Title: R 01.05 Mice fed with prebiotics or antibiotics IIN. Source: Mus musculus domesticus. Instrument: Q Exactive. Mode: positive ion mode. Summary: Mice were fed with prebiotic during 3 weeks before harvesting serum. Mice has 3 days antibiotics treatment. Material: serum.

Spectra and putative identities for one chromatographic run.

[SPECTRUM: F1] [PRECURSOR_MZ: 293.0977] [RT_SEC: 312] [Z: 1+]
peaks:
    56.0502[12] C3H6N+
    60.0452[9] C2H6NO+
    74.0606[18] C3H8NO+
    86.0605[25] C4H8NO+
    88.0398[14] C3H6NO2+
    102.0551[7] C4H8NO2+
    114.0551[12] C5H8NO2+
    132.0654[79] C5H10NO3+
    160.0602[100] C6H10NO4+
    247.0911[2]
    293.0974[35] precursor
-> Putatively EDTA (C10H16N2O8, [M+H]+): O=C(O)CN(CCN(CC(=O)O)CC(=O)O)CC(=O)O

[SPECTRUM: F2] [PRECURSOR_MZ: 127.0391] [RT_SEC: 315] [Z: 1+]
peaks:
    53.0393[10] C4H5+ (loss of C2H2O3)
    55.0186[22] C3H3O+ (loss of C3H4O2)
    57.0343[9] C3H5O+ (loss of C3H2O2)
    71.0499[15] C4H7O+ (loss of C2O2)
    81.0340[7] C5H5O+ (loss of CH2O2)
    81.0706[5]
    99.0443[5] C5H7O2+ (loss of CO)
    109.0471[3]
    127.0391[100] precursor
-> Ion formula C6H7O3+; adduct and structure open.

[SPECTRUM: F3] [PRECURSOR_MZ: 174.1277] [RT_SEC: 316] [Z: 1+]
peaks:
    57.0707[3] C4H9+
    68.0581[2]
    69.0030[3]
    86.0969[39] C5H12N+ (loss of C7H4)
    90.9756[2]
    106.0659[2] C7H8N+ (loss of C5H8)
    118.0653[13] C8H8N+ (loss of C4H8)
    128.1068[10]
    130.0496[2]
    131.0726[2]
    132.0809[25] C9H10N+ (loss of C3H6)
    132.1018[8]
    144.0807[2] C10H10N+ (loss of C2H6)
    145.0885[4] C10H11N+•
    146.0599[5]
    158.0960[3] C11H12N+ (loss of CH4)
    159.1042[7] C11H13N+•
    174.1275[100] precursor
-> Ion formula C12H16N+; adduct and structure open.
Structure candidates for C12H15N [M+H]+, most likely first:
- 2,2,4-Trimethyl-1,2-dihydroquinoline, CC1=CC(C)(C)Nc2ccccc21: 0.35
- other: 0.65

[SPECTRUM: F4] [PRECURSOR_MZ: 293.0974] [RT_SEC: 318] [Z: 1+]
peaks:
    56.0503[11] C3H6N+
    60.0451[9] C2H6NO+
    74.0607[18] C3H8NO+
    86.0605[23] C4H8NO+
    88.0398[13] C3H6NO2+
    102.0554[6] C4H8NO2+
    114.0551[16] C5H8NO2+
    120.0810[3]
    132.0655[79] C5H10NO3+
    160.0603[100] C6H10NO4+
    247.0920[3]
    293.0974[39] precursor
-> EDTA, C10H16N2O8, [M+H]+, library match (level 2). SMILES O=C(O)CN(CCN(CC(=O)O)CC(=O)O)CC(=O)O

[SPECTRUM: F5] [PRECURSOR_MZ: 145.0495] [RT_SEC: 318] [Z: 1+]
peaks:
    53.0394[16] C4H5+ (loss of C2H4O4)
    55.0186[6] C3H3O+ (loss of C3H6O3)
    57.0341[14] C3H5O+ (loss of C3H4O3)
    59.9193[5]
    71.0498[31] C4H7O+ (loss of C2H2O3)
    75.0267[12]
    81.0340[10] C5H5O+ (loss of CH2O2 + H2O)
    93.0369[40]
    99.0444[100] C5H7O2+ (loss of CH2O2)
    100.1126[23]
    121.9660[14]
    127.0389[25] C6H7O3+ (loss of H2O)
    145.0495[7] precursor
-> Ion formula C6H9O4+; adduct and structure open.

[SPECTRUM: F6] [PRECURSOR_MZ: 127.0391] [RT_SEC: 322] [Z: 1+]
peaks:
    53.0393[11] C4H5+ (loss of C2H2O3)
    55.0187[18] C3H3O+ (loss of C3H4O2)
    57.0343[25] C3H5O+ (loss of C3H2O2)
    71.0498[15] C4H7O+ (loss of C2O2)
    77.8751[3]
    81.0343[4] C5H5O+ (loss of CH2O2)
    81.0457[3]
    81.0704[6]
    98.0032[3]
    99.0445[4] C5H7O2+ (loss of CO)
    103.1042[3]
    109.1017[4]
    110.0963[3]
    127.0391[100] precursor
-> Ion formula C6H7O3+; adduct and structure open. Class: Pyrans.

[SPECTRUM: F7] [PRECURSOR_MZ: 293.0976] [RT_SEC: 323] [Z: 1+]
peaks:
    56.0502[12] C3H6N+
    56.9656[2]
    60.0452[9] C2H6NO+
    74.0606[17] C3H8NO+
    86.0605[25] C4H8NO+
    88.0398[13] C3H6NO2+
    102.0553[7] C4H8NO2+
    114.0551[15] C5H8NO2+
    132.0654[80] C5H10NO3+
    160.0602[100] C6H10NO4+
    247.0911[3]
    293.0974[38] precursor
-> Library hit: EDTA; C10H16N2O8; [M+H]+; O=C(O)CN(CCN(CC(=O)O)CC(=O)O)CC(=O)O.

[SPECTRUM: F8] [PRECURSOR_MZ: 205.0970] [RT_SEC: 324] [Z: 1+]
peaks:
    56.9656[3]
    72.0812[3]
    116.0706[3]
    118.0652[24] C8H8N+ (loss of C3H5NO2)
    130.0655[7] C9H8N+ (loss of C2H5NO2)
    132.0809[8] C9H10N+ (loss of C2H3NO2)
    143.0728[2]
    144.0805[17] C10H10N+ (loss of CH3NO2)
    146.0599[76] C9H8NO+ (loss of C2H5NO)
    149.0229[4]
    159.0921[6] C10H11N2+ (loss of CH2O2)
    160.0756[3] C10H10NO+ (loss of CH3NO)
    170.0601[5] C11H8NO+ (loss of H2O + NH3)
    188.0704[100] C11H10NO2+ (loss of NH3)
-> C11H12N2O2, seen as [M+H]+. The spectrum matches Tryptophan, NC(Cc1c[nH]c2ccccc12)C(=O)O (MSI level 2). Ambiguous: O=C(O)CNCc1c[nH]c2ccccc12 fits too.

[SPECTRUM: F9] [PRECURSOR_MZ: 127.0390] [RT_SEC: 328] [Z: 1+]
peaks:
    53.0394[9] C4H5+ (loss of C2H2O3)
    55.0186[18] C3H3O+ (loss of C3H4O2)
    57.0342[8] C3H5O+ (loss of C3H2O2)
    65.8846[3]
    69.0022[5]
    71.0135[4] C3H3O2+ (loss of C3H4O)
    71.0499[19] C4H7O+ (loss of C2O2)
    81.0341[4] C5H5O+ (loss of CH2O2)
    81.0701[5]
    99.0446[4] C5H7O2+ (loss of CO)
    102.9472[3]
    127.0391[100] precursor
-> Ion formula C6H7O3+; adduct and structure open. Class: Pyrans.

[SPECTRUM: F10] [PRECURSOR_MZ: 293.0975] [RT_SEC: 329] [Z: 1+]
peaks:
    56.0503[12] C3H6N+
    60.0452[7] C2H6NO+
    74.0607[18] C3H8NO+
    86.0606[24] C4H8NO+
    88.0398[12] C3H6NO2+
    102.0553[7] C4H8NO2+
    114.0552[16] C5H8NO2+
    132.0655[80] C5H10NO3+
    160.0603[100] C6H10NO4+
    247.0931[3] C9H15N2O6+ (loss of CH2O2)
    293.0975[40] precursor
-> Neutral formula C10H16N2O8 ([M+H]+); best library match EDTA, SMILES O=C(O)CN(CCN(CC(=O)O)CC(=O)O)CC(=O)O.

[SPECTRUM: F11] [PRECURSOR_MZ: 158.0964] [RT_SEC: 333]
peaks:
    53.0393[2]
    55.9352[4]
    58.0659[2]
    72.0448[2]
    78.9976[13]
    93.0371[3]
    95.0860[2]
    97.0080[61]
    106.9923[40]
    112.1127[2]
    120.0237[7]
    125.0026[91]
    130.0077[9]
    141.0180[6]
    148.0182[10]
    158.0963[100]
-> No annotation.

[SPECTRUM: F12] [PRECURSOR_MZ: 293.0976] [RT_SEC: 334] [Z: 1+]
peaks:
    56.0502[9] C3H6N+
    60.0451[10] C2H6NO+
    74.0606[16] C3H8NO+
    86.0605[25] C4H8NO+
    88.0398[13] C3H6NO2+
    102.0555[7] C4H8NO2+
    104.0707[3] C4H10NO2+
    114.0550[16] C5H8NO2+
    132.0654[77] C5H10NO3+
    160.0602[100] C6H10NO4+
    247.0917[3]
    293.0972[38] precursor
-> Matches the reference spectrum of EDTA. Formula C10H16N2O8, ion [M+H]+, structure O=C(O)CN(CCN(CC(=O)O)CC(=O)O)CC(=O)O.

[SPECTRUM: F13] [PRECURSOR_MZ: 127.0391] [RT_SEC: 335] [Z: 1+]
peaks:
    53.0393[4] C4H5+ (loss of C2H2O3)
    55.0186[18] C3H3O+ (loss of C3H4O2)
    55.0549[3] C4H7+ (loss of C2O3)
    57.0342[16] C3H5O+ (loss of C3H2O2)
    71.0498[16] C4H7O+ (loss of C2O2)
    73.8799[3]
    81.0342[5] C5H5O+ (loss of CH2O2)
    81.0456[4]
    81.0704[6]
    99.0442[4] C5H7O2+ (loss of CO)
    109.1015[4]
    127.0392[100] precursor
-> Ion formula C6H7O3+; adduct and structure open. Class: Pyrans.

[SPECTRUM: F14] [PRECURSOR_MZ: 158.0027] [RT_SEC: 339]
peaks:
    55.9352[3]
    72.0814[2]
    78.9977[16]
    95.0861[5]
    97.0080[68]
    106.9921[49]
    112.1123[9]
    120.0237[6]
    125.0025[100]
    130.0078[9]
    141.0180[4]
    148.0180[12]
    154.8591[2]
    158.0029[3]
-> Not annotated.

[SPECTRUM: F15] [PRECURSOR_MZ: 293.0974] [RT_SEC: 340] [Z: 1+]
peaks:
    56.0502[12] C3H6N+
    60.0450[9] C2H6NO+
    74.0606[17] C3H8NO+
    86.0606[25] C4H8NO+
    88.0398[13] C3H6NO2+
    102.0555[6] C4H8NO2+
    114.0552[13] C5H8NO2+
    132.0655[76] C5H10NO3+
    160.0603[100] C6H10NO4+
    247.0927[3] C9H15N2O6+ (loss of CH2O2)
    293.0975[42] precursor
-> EDTA, C10H16N2O8, [M+H]+, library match (level 2). SMILES O=C(O)CN(CCN(CC(=O)O)CC(=O)O)CC(=O)O

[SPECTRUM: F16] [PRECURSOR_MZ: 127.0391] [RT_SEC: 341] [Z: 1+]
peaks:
    53.0394[7] C4H5+ (loss of C2H2O3)
    55.0187[19] C3H3O+ (loss of C3H4O2)
    55.0550[4] C4H7+ (loss of C2O3)
    57.0343[61] C3H5O+ (loss of C3H2O2)
    69.0460[7]
    71.0497[17] C4H7O+ (loss of C2O2)
    75.8927[3]
    81.0342[6] C5H5O+ (loss of CH2O2)
    81.0705[6]
    99.0447[5] C5H7O2+ (loss of CO)
    109.1018[4]
    127.0392[100] precursor
-> Ion formula C6H7O3+; adduct and structure open.

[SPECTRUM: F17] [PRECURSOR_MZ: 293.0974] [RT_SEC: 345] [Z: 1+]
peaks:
    56.0502[12] C3H6N+
    60.0451[10] C2H6NO+
    74.0607[17] C3H8NO+
    86.0606[22] C4H8NO+
    88.0399[12] C3H6NO2+
    102.0553[7] C4H8NO2+
    104.0709[2] C4H10NO2+
    114.0551[16] C5H8NO2+
    132.0655[77] C5H10NO3+
    160.0603[100] C6H10NO4+
    247.0920[3]
    293.0975[42] precursor
-> Neutral formula C10H16N2O8 ([M+H]+); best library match EDTA, SMILES O=C(O)CN(CCN(CC(=O)O)CC(=O)O)CC(=O)O. No standard was run, so an isomer is possible.

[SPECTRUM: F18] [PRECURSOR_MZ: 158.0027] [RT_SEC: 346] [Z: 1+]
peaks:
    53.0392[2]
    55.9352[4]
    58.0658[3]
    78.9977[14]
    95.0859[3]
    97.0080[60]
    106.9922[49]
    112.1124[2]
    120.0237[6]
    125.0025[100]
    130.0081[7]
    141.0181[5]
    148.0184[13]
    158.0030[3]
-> No confident match or formula.

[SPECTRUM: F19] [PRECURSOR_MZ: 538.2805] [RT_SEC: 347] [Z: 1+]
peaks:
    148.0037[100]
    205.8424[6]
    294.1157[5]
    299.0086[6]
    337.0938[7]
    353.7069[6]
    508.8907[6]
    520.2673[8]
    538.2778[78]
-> Unknown.

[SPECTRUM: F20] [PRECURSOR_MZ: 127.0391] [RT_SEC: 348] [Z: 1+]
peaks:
    53.0394[12] C4H5+ (loss of C2H2O3)
    55.0187[21] C3H3O+ (loss of C3H4O2)
    57.0343[34] C3H5O+ (loss of C3H2O2)
    69.0478[6]
    71.0499[23] C4H7O+ (loss of C2O2)
    81.0340[6] C5H5O+ (loss of CH2O2)
    81.0705[5]
    99.0444[8] C5H7O2+ (loss of CO)
    127.0390[100] precursor
-> Ion formula C6H7O3+; adduct and structure open. Class: Pyrans.

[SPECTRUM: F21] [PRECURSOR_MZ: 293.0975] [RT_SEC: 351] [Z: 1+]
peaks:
    56.0502[13] C3H6N+
    60.0451[10] C2H6NO+
    74.0607[18] C3H8NO+
    86.0605[23] C4H8NO+
    88.0398[13] C3H6NO2+
    102.0551[6] C4H8NO2+
    114.0551[14] C5H8NO2+
    132.0655[80] C5H10NO3+
    160.0603[100] C6H10NO4+
    247.0916[3]
    293.0976[35] precursor
-> Putatively EDTA (C10H16N2O8, [M+H]+): C(C(=O)O)N(CCN(CC(=O)O)CC(=O)O)CC(=O)O

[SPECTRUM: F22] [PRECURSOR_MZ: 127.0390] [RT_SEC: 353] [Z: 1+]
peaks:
    53.0393[9] C4H5+ (loss of C2H2O3)
    55.0187[22] C3H3O+ (loss of C3H4O2)
    57.0343[24] C3H5O+ (loss of C3H2O2)
    71.0497[11] C4H7O+ (loss of C2O2)
    81.0340[6] C5H5O+ (loss of CH2O2)
    108.0013[3]
    116.9709[3]
    127.0391[100] precursor
-> Ion formula C6H7O3+; adduct and structure open.

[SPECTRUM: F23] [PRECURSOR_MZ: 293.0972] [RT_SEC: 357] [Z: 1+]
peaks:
    56.0502[12] C3H6N+
    60.0451[9] C2H6NO+
    74.0607[19] C3H8NO+
    86.0606[27] C4H8NO+
    88.0398[12] C3H6NO2+
    102.0552[8] C4H8NO2+
    114.0551[15] C5H8NO2+
    132.0655[74] C5H10NO3+
    160.0602[100] C6H10NO4+
    247.0919[2]
    293.0973[39] precursor
-> EDTA, C10H16N2O8, [M+H]+, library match (level 2). SMILES O=C(O)CN(CCN(CC(=O)O)CC(=O)O)CC(=O)O

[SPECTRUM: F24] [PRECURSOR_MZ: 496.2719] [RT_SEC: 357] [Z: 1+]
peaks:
    81.0706[9] C6H9+
    93.0698[7] C7H9+
    108.0115[11] C2H6NO2S+
    126.0219[100] C2H8NO3S+
    133.1011[7] C10H13+
    145.1001[6]
    147.1158[10]
    156.9456[6]
    159.1166[7] C12H15+
    279.2387[6]
    441.5227[7]
    478.2605[16]
    496.2715[96] precursor
-> Ion formula C26H42NO6S+; adduct and structure open.
Structure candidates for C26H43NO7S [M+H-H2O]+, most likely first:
- 7-oxo-taurodeoxycholate, CC(CCC(=O)NCCS(=O)(=O)O)C1CCC2C3C(=O)CC4CC(O)CCC4(C)C3CC(O)C12C: 0.10
- other: 0.90

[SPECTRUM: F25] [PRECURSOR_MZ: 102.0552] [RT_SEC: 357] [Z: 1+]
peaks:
    56.0503[18] C3H6N+ (loss of CH2O2)
    56.9656[8]
    57.0342[17] C3H5O+ (loss of CH3NO)
    57.0707[3]
    58.0659[6] C3H8N+ (loss of CO2)
    60.0451[9] C2H6NO+ (loss of C2H2O)
    61.0292[13] C2H5O2+ (loss of C2H3N)
    61.0404[28]
    73.9156[2]
    74.0606[21] C3H8NO+ (loss of CO)
    74.0970[6]
    84.0448[12] C4H6NO+ (loss of H2O)
    85.0289[100] C4H5O2+ (loss of NH3)
    102.0552[21] precursor
-> Ion formula C4H8NO2+; adduct and structure open.
